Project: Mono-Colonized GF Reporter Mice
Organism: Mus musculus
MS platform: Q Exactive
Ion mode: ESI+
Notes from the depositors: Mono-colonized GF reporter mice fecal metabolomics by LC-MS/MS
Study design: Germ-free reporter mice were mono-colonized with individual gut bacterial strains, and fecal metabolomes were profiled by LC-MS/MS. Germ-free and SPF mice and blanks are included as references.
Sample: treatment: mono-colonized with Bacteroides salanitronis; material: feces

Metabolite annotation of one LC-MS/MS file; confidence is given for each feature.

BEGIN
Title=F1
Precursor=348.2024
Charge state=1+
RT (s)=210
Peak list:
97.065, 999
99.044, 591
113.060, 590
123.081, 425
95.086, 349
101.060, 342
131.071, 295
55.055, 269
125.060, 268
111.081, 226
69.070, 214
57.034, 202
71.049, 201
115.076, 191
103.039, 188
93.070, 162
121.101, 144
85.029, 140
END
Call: Composition C16H30NO7+; not identified further.
Peaks: 55.055 C4H7+; 57.034 C3H5O+; 69.070 C5H9+; 71.049 C4H7O+; 85.029 C4H5O2+; 93.070 C7H9+; 95.086 C7H11+; 97.065 C6H9O+; 99.044 C5H7O2+; 101.060 C5H9O2+; 103.039 C4H7O3+; 111.081 C7H11O+; 113.060 C6H9O2+; 115.076 C6H11O2+; 121.101 C9H13+; 125.060 C7H9O2+; 131.071 C6H11O3+

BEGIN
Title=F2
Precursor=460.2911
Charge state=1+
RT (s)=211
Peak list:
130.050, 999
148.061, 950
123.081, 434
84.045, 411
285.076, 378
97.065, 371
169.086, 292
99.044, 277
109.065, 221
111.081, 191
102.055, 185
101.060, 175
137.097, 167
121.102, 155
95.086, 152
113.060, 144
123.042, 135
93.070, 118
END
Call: C23H42NO8+; most likely C23H41NO8 as [M+H]+. No structure assigned. Likely class: Carboxylic acids and derivatives.
Peaks: 84.045 C4H6NO+; 93.070 C7H9+; 95.086 C7H11+; 97.065 C6H9O+; 99.044 C5H7O2+; 101.060 C5H9O2+; 102.055 C4H8NO2+; 109.065 C7H9O+; 111.081 C7H11O+; 113.060 C6H9O2+; 121.102 C9H13+; 130.050 C5H8NO3+; 137.097 C9H13O+; 148.061 C5H10NO4+; 169.086 C9H13O3+

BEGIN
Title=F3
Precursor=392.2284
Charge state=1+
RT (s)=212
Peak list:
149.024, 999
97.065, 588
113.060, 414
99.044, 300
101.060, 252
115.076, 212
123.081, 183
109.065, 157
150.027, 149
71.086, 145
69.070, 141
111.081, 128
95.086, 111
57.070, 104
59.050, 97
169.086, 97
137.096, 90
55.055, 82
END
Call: C18H34NO8+; most likely C18H30O8 as [M+NH4]+. No structure assigned.
Peaks: 55.055 C4H7+; 57.070 C4H9+; 59.050 C3H7O+; 69.070 C5H9+; 71.086 C5H11+; 95.086 C7H11+; 97.065 C6H9O+; 99.044 C5H7O2+; 101.060 C5H9O2+; 109.065 C7H9O+; 111.081 C7H11O+; 113.060 C6H9O2+; 115.076 C6H11O2+; 137.096 C9H13O+; 149.024 C8H5O3+; 169.086 C9H13O3+

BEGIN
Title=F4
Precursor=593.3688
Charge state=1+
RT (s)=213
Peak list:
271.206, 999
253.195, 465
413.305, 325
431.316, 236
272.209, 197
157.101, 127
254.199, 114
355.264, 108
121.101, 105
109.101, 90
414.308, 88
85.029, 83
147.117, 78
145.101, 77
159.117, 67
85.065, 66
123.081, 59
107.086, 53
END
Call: C33H53O9+; most likely C33H52O9 as [M+H]+. No structure assigned. Likely class: Steroids and steroid derivatives.
Peaks: 85.029 C4H5O2+; 85.065 C5H9O+; 107.086 C8H11+; 109.101 C8H13+; 121.101 C9H13+; 145.101 C11H13+; 147.117 C11H15+; 157.101 C12H13+; 159.117 C12H15+; 253.195 C19H25+; 271.206 C19H27O+; 355.264 C24H35O2+; 413.305 C27H41O3+; 431.316 C27H43O4+

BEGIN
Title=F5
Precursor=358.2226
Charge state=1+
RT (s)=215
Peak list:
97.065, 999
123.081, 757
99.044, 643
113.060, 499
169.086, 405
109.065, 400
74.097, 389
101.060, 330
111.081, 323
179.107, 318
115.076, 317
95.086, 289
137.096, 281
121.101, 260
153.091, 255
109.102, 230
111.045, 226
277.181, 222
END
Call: Best ion formula, uncertain: C18H32NO6+.
Peaks: 95.086 C7H11+; 97.065 C6H9O+; 99.044 C5H7O2+; 101.060 C5H9O2+; 109.065 C7H9O+; 109.102 C8H13+; 111.045 C6H7O2+; 111.081 C7H11O+; 113.060 C6H9O2+; 115.076 C6H11O2+; 121.101 C9H13+; 137.096 C9H13O+; 153.091 C9H13O2+; 169.086 C9H13O3+; 179.107 C11H15O2+; 277.181 C17H25O3+ (CH7NO3 lost)

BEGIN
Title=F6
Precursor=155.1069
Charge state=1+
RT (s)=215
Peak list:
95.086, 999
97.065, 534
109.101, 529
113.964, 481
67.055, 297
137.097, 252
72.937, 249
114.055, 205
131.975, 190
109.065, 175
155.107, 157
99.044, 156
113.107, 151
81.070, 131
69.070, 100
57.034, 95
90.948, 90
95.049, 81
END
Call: C9H15O2+; most likely C9H14O2 as [M+H]+. No structure assigned.
Peaks: 57.034 C3H5O+ (C6H10O lost); 67.055 C5H7+ (C4H8O2 lost); 69.070 C5H9+ (C4H6O2 lost); 81.070 C6H9+ (C3H6O2 lost); 95.049 C6H7O+ (C3H8O lost); 95.086 C7H11+ (C2H4O2 lost); 97.065 C6H9O+ (C3H6O lost); 99.044 C5H7O2+ (C4H8 lost); 109.065 C7H9O+ (C2H6O lost); 109.101 C8H13+ (CH2O2 lost); 137.097 C9H13O+ (H2O lost); 155.107 C9H15O2+ precursor

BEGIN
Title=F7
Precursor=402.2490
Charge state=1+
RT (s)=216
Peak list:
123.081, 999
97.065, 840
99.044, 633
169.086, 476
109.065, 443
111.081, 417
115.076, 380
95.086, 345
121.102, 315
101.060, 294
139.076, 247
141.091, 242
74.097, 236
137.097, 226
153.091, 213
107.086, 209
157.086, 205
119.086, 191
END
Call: Best ion formula, uncertain: C20H36NO7+.
Peaks: 95.086 C7H11+; 97.065 C6H9O+; 99.044 C5H7O2+; 101.060 C5H9O2+; 107.086 C8H11+; 109.065 C7H9O+; 111.081 C7H11O+; 115.076 C6H11O2+; 119.086 C9H11+; 121.102 C9H13+; 137.097 C9H13O+; 139.076 C8H11O2+; 141.091 C8H13O2+; 153.091 C9H13O2+; 157.086 C8H13O3+; 169.086 C9H13O3+

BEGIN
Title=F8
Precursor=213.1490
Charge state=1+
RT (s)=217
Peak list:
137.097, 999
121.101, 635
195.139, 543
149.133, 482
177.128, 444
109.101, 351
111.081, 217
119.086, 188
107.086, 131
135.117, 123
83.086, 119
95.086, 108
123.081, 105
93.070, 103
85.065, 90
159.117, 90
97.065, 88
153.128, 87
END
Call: Composition C12H21O3+; not identified further.
Peaks: 83.086 C6H11+; 85.065 C5H9O+; 93.070 C7H9+; 95.086 C7H11+; 97.065 C6H9O+; 107.086 C8H11+; 109.101 C8H13+; 111.081 C7H11O+; 119.086 C9H11+ (C3H10O3 lost); 121.101 C9H13+ (C3H8O3 lost); 135.117 C10H15+ (C2H6O3 lost); 137.097 C9H13O+ (C3H8O2 lost); 149.133 C11H17+ (CH2O2 + H2O lost); 153.128 C10H17O+ (C2H4O2 lost); 159.117 C12H15+ (3 H2O lost); 177.128 C12H17O+ (2 H2O lost); 195.139 C12H19O2+ (H2O lost)

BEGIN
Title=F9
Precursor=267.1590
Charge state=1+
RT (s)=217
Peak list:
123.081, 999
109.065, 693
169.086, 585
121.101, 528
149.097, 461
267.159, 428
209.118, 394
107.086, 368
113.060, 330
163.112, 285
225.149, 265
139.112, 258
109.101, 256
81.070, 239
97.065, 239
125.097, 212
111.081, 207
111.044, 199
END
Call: Composition C15H23O4+; not identified further.
Peaks: 81.070 C6H9+; 97.065 C6H9O+; 107.086 C8H11+; 109.065 C7H9O+; 109.101 C8H13+; 111.044 C6H7O2+; 111.081 C7H11O+; 113.060 C6H9O2+; 121.101 C9H13+; 125.097 C8H13O+; 139.112 C9H15O+; 149.097 C10H13O+; 163.112 C11H15O+; 169.086 C9H13O3+ (C6H10O lost); 209.118 C12H17O3+ (C3H6O lost); 225.149 C13H21O3+ (C2H2O lost); 267.159 C15H23O4+ precursor

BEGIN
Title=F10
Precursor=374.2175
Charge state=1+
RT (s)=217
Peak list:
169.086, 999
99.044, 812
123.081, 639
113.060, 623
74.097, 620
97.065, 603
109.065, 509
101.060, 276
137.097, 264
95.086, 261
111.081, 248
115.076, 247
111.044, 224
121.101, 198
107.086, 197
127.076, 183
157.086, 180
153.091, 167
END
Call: Composition C18H32NO7+; not identified further.
Peaks: 95.086 C7H11+; 97.065 C6H9O+; 99.044 C5H7O2+; 101.060 C5H9O2+; 107.086 C8H11+; 109.065 C7H9O+; 111.044 C6H7O2+; 111.081 C7H11O+; 113.060 C6H9O2+; 115.076 C6H11O2+; 121.101 C9H13+; 127.076 C7H11O2+; 137.097 C9H13O+; 153.091 C9H13O2+; 157.086 C8H13O3+; 169.086 C9H13O3+

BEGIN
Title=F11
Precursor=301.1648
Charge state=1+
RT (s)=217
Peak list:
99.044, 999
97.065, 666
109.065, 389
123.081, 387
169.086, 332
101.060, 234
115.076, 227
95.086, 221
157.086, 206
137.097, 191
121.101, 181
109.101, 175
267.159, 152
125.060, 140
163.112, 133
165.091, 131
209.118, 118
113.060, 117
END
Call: Composition C15H25O6+; not identified further.
Peaks: 95.086 C7H11+; 97.065 C6H9O+; 99.044 C5H7O2+; 101.060 C5H9O2+; 109.065 C7H9O+; 109.101 C8H13+; 113.060 C6H9O2+; 115.076 C6H11O2+; 121.101 C9H13+; 125.060 C7H9O2+; 137.097 C9H13O+; 157.086 C8H13O3+; 163.112 C11H15O+; 165.091 C10H13O2+; 169.086 C9H13O3+; 209.118 C12H17O3+ (C3H8O3 lost)

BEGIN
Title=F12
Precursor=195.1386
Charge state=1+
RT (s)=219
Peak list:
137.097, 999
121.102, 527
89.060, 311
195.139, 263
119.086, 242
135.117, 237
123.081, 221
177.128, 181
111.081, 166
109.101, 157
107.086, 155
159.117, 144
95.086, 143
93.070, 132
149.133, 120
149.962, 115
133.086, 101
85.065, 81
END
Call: Composition C12H19O2+; not identified further.
Peaks: 85.065 C5H9O+; 93.070 C7H9+; 95.086 C7H11+; 107.086 C8H11+ (C4H8O2 lost); 109.101 C8H13+ (C4H6O2 lost); 111.081 C7H11O+ (C5H8O lost); 119.086 C9H11+ (C3H8O2 lost); 121.102 C9H13+ (C3H6O2 lost); 135.117 C10H15+ (C2H4O2 lost); 137.097 C9H13O+ (C3H6O lost); 149.133 C11H17+ (CH2O2 lost); 159.117 C12H15+ (2 H2O lost); 177.128 C12H17O+ (H2O lost); 195.139 C12H19O2+ precursor

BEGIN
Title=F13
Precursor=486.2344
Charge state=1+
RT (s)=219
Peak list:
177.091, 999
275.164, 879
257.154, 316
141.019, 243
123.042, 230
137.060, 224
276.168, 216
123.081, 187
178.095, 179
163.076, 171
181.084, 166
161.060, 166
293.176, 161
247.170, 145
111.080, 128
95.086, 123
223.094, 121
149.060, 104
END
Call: C23H36NO10+; most likely C23H32O10 as [M+NH4]+. No structure assigned.
Peaks: 95.086 C7H11+; 111.080 C7H11O+; 137.060 C8H9O2+; 141.019 C6H5O4+; 149.060 C9H9O2+; 161.060 C10H9O2+; 163.076 C10H11O2+; 177.091 C11H13O2+; 247.170 C16H23O2+; 257.154 C17H21O2+; 275.164 C17H23O3+; 293.176 C17H25O4+

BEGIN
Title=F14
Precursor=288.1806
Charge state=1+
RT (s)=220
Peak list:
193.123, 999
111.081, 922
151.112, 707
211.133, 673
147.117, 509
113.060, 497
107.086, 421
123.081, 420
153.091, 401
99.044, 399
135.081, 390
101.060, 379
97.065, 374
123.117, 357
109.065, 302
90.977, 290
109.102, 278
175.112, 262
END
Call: Composition C14H26NO5+; not identified further.
Peaks: 97.065 C6H9O+; 99.044 C5H7O2+; 101.060 C5H9O2+; 107.086 C8H11+; 109.065 C7H9O+; 109.102 C8H13+; 111.081 C7H11O+; 113.060 C6H9O2+; 123.117 C9H15+; 135.081 C9H11O+; 147.117 C11H15+; 151.112 C10H15O+; 153.091 C9H13O2+; 175.112 C12H15O+; 193.123 C12H17O2+ (C2H9NO3 lost); 211.133 C12H19O3+ (C2H7NO2 lost)

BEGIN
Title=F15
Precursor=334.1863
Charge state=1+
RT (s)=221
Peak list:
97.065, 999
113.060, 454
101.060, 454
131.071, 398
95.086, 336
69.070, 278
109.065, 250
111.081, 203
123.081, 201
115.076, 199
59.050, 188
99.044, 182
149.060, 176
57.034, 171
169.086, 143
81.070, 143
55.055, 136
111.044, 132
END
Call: Composition C15H28NO7+; not identified further.
Peaks: 55.055 C4H7+; 57.034 C3H5O+; 59.050 C3H7O+; 69.070 C5H9+; 81.070 C6H9+; 95.086 C7H11+; 97.065 C6H9O+; 99.044 C5H7O2+; 101.060 C5H9O2+; 109.065 C7H9O+; 111.044 C6H7O2+; 111.081 C7H11O+; 113.060 C6H9O2+; 115.076 C6H11O2+; 131.071 C6H11O3+; 149.060 C9H9O2+; 169.086 C9H13O3+

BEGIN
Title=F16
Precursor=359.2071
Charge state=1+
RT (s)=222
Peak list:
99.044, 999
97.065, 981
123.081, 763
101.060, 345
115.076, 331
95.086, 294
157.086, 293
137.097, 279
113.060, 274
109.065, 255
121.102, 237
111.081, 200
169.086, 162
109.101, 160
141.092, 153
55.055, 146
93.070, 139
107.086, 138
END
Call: Composition C18H31O7+; not identified further.
Peaks: 55.055 C4H7+; 93.070 C7H9+; 95.086 C7H11+; 97.065 C6H9O+; 99.044 C5H7O2+; 101.060 C5H9O2+; 107.086 C8H11+; 109.065 C7H9O+; 109.101 C8H13+; 111.081 C7H11O+; 113.060 C6H9O2+; 115.076 C6H11O2+; 121.102 C9H13+; 137.097 C9H13O+; 141.092 C8H13O2+; 157.086 C8H13O3+; 169.086 C9H13O3+

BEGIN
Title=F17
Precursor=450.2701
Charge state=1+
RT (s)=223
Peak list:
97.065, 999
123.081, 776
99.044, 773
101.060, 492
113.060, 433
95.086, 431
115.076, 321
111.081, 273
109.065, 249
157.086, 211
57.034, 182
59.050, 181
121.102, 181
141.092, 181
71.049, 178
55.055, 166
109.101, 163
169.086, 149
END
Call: C21H40NO9+; most likely C21H36O9 as [M+NH4]+. No structure assigned.
Peaks: 55.055 C4H7+; 57.034 C3H5O+; 59.050 C3H7O+; 71.049 C4H7O+; 95.086 C7H11+; 97.065 C6H9O+; 99.044 C5H7O2+; 101.060 C5H9O2+; 109.065 C7H9O+; 109.101 C8H13+; 111.081 C7H11O+; 113.060 C6H9O2+; 115.076 C6H11O2+; 121.102 C9H13+; 141.092 C8H13O2+; 157.086 C8H13O3+; 169.086 C9H13O3+

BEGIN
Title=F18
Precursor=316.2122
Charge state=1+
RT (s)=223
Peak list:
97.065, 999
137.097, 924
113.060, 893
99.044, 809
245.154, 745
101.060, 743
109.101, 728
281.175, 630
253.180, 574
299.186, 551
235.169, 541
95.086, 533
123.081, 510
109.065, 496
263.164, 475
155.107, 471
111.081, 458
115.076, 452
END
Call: Composition C16H30NO5+; not identified further.
Peaks: 95.086 C7H11+; 97.065 C6H9O+; 99.044 C5H7O2+; 101.060 C5H9O2+; 109.065 C7H9O+; 109.101 C8H13+; 111.081 C7H11O+; 113.060 C6H9O2+; 115.076 C6H11O2+; 137.097 C9H13O+; 155.107 C9H15O2+; 235.169 C15H23O2+ (CH7NO3 lost); 245.154 C16H21O2+ (H9NO3 lost); 253.180 C15H25O3+ (CH5NO2 lost); 263.164 C16H23O3+ (2 H2O + NH3 lost); 281.175 C16H25O4+ (H2O + NH3 lost); 299.186 C16H27O5+ (NH3 lost)

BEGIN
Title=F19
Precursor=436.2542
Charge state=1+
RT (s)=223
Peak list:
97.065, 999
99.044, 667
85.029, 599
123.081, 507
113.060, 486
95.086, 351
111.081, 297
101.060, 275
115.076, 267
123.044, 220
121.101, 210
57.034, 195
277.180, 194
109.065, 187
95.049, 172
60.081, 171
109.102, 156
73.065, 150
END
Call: C20H38NO9+; most likely C20H34O9 as [M+NH4]+. No structure assigned.
Peaks: 57.034 C3H5O+; 73.065 C4H9O+; 85.029 C4H5O2+; 95.049 C6H7O+; 95.086 C7H11+; 97.065 C6H9O+; 99.044 C5H7O2+; 101.060 C5H9O2+; 109.065 C7H9O+; 109.102 C8H13+; 111.081 C7H11O+; 113.060 C6H9O2+; 115.076 C6H11O2+; 121.101 C9H13+; 123.044 C7H7O2+; 277.180 C17H25O3+

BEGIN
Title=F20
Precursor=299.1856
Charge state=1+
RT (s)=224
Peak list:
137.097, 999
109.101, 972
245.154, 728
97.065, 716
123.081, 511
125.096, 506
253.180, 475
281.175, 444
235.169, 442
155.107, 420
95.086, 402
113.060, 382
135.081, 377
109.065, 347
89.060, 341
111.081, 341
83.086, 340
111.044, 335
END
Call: Composition C16H27O5+; not identified further.
Peaks: 83.086 C6H11+; 89.060 C4H9O2+; 95.086 C7H11+; 97.065 C6H9O+; 109.065 C7H9O+; 109.101 C8H13+; 111.044 C6H7O2+; 111.081 C7H11O+; 113.060 C6H9O2+; 125.096 C8H13O+; 135.081 C9H11O+; 137.097 C9H13O+; 155.107 C9H15O2+; 235.169 C15H23O2+ (CH2O2 + H2O lost); 245.154 C16H21O2+ (3 H2O lost); 253.180 C15H25O3+ (CH2O2 lost); 281.175 C16H25O4+ (H2O lost)

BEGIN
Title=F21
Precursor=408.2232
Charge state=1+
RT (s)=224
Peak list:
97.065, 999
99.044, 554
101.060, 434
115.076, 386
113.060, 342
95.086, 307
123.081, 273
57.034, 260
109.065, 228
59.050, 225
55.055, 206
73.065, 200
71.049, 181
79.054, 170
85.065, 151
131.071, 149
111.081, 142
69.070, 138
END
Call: C18H34NO9+; most likely C18H30O9 as [M+NH4]+. No structure assigned.
Peaks: 55.055 C4H7+; 57.034 C3H5O+; 59.050 C3H7O+; 69.070 C5H9+; 71.049 C4H7O+; 73.065 C4H9O+; 79.054 C6H7+; 85.065 C5H9O+; 95.086 C7H11+; 97.065 C6H9O+; 99.044 C5H7O2+; 101.060 C5H9O2+; 109.065 C7H9O+; 111.081 C7H11O+; 113.060 C6H9O2+; 115.076 C6H11O2+; 131.071 C6H11O3+

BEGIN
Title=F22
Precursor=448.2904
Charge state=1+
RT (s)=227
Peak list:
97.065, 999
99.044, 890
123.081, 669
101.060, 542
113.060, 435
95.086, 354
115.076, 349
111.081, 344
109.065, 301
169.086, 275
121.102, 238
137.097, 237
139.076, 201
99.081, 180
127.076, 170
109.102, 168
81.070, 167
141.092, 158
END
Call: Composition C22H42NO8+; not identified further.
Peaks: 81.070 C6H9+; 95.086 C7H11+; 97.065 C6H9O+; 99.044 C5H7O2+; 99.081 C6H11O+; 101.060 C5H9O2+; 109.065 C7H9O+; 109.102 C8H13+; 111.081 C7H11O+; 113.060 C6H9O2+; 115.076 C6H11O2+; 121.102 C9H13+; 127.076 C7H11O2+; 137.097 C9H13O+; 139.076 C8H11O2+; 141.092 C8H13O2+; 169.086 C9H13O3+

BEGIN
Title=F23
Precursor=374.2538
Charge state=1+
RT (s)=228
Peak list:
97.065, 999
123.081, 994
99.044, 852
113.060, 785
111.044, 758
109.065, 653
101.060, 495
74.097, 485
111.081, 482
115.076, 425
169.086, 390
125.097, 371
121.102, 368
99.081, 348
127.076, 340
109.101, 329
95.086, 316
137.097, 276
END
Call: Composition C19H36NO6+; not identified further.
Peaks: 95.086 C7H11+; 97.065 C6H9O+; 99.044 C5H7O2+; 99.081 C6H11O+; 101.060 C5H9O2+; 109.065 C7H9O+; 109.101 C8H13+; 111.044 C6H7O2+; 111.081 C7H11O+; 113.060 C6H9O2+; 115.076 C6H11O2+; 121.102 C9H13+; 125.097 C8H13O+; 127.076 C7H11O2+; 137.097 C9H13O+; 169.086 C9H13O3+

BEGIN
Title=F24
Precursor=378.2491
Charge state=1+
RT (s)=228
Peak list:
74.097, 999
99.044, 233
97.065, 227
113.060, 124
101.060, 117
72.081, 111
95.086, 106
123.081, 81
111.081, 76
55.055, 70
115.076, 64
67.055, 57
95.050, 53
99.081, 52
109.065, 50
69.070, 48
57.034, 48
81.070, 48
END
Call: Composition C18H36NO7+; not identified further.
Peaks: 55.055 C4H7+; 57.034 C3H5O+; 67.055 C5H7+; 69.070 C5H9+; 81.070 C6H9+; 95.050 C6H7O+; 95.086 C7H11+; 97.065 C6H9O+; 99.044 C5H7O2+; 99.081 C6H11O+; 101.060 C5H9O2+; 109.065 C7H9O+; 111.081 C7H11O+; 113.060 C6H9O2+; 115.076 C6H11O2+

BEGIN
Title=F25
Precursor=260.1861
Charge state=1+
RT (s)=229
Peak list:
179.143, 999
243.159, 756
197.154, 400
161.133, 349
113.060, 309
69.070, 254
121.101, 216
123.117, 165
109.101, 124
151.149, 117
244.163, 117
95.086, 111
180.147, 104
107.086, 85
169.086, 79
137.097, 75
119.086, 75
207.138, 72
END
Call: Composition C13H26NO4+; not identified further.
Peaks: 69.070 C5H9+; 95.086 C7H11+; 107.086 C8H11+; 109.101 C8H13+; 113.060 C6H9O2+; 119.086 C9H11+; 121.101 C9H13+; 123.117 C9H15+; 137.097 C9H13O+; 151.149 C11H19+; 161.133 C12H17+ (CH9NO4 lost); 179.143 C12H19O+ (CH7NO3 lost); 197.154 C12H21O2+ (CH5NO2 lost); 207.138 C13H19O2+ (2 H2O + NH3 lost); 243.159 C13H23O4+ (NH3 lost)

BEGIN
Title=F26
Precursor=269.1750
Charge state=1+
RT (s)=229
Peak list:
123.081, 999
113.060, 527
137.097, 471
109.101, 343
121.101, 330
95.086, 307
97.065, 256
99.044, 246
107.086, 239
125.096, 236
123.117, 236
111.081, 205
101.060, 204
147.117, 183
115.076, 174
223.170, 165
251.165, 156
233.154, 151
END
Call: Composition C15H25O4+; not identified further.
Peaks: 95.086 C7H11+; 97.065 C6H9O+; 99.044 C5H7O2+; 101.060 C5H9O2+; 107.086 C8H11+; 109.101 C8H13+; 111.081 C7H11O+; 113.060 C6H9O2+; 115.076 C6H11O2+; 121.101 C9H13+; 123.117 C9H15+; 125.096 C8H13O+; 137.097 C9H13O+; 147.117 C11H15+; 223.170 C14H23O2+ (CH2O2 lost); 233.154 C15H21O2+ (2 H2O lost); 251.165 C15H23O3+ (H2O lost)

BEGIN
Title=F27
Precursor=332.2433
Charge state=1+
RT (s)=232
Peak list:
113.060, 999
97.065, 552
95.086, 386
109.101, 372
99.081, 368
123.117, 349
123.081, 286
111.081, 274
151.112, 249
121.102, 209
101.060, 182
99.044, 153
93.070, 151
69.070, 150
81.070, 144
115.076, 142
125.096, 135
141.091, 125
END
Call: Composition C17H34NO5+; not identified further. This ion alone may not settle the call.
Peaks: 69.070 C5H9+; 81.070 C6H9+; 93.070 C7H9+; 95.086 C7H11+; 97.065 C6H9O+; 99.044 C5H7O2+; 99.081 C6H11O+; 101.060 C5H9O2+; 109.101 C8H13+; 111.081 C7H11O+; 113.060 C6H9O2+; 115.076 C6H11O2+; 121.102 C9H13+; 123.117 C9H15+; 125.096 C8H13O+; 141.091 C8H13O2+; 151.112 C10H15O+

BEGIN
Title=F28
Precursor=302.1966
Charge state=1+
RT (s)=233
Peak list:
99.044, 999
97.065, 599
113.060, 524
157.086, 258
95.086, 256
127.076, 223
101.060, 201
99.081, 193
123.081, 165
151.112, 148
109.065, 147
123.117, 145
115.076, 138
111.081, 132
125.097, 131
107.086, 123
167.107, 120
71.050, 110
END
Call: Composition C15H28NO5+; not identified further.
Peaks: 71.050 C4H7O+; 95.086 C7H11+; 97.065 C6H9O+; 99.044 C5H7O2+; 99.081 C6H11O+; 101.060 C5H9O2+; 107.086 C8H11+; 109.065 C7H9O+; 111.081 C7H11O+; 113.060 C6H9O2+; 115.076 C6H11O2+; 123.117 C9H15+; 125.097 C8H13O+; 127.076 C7H11O2+; 151.112 C10H15O+; 157.086 C8H13O3+; 167.107 C10H15O2+

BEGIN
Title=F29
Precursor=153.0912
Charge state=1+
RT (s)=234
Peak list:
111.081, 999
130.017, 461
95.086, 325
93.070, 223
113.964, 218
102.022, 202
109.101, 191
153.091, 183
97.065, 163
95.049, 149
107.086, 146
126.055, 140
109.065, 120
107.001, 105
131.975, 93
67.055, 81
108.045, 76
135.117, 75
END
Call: Composition C9H13O2+; not identified further.
Peaks: 67.055 C5H7+ (C4H6O2 lost); 93.070 C7H9+ (C2H4O2 lost); 95.049 C6H7O+ (C3H6O lost); 95.086 C7H11+ (C2H2O2 lost); 97.065 C6H9O+ (C3H4O lost); 107.086 C8H11+ (CH2O2 lost); 109.065 C7H9O+ (C2H4O lost); 109.101 C8H13+ (CO2 lost); 111.081 C7H11O+ (C2H2O lost); 153.091 C9H13O2+ precursor
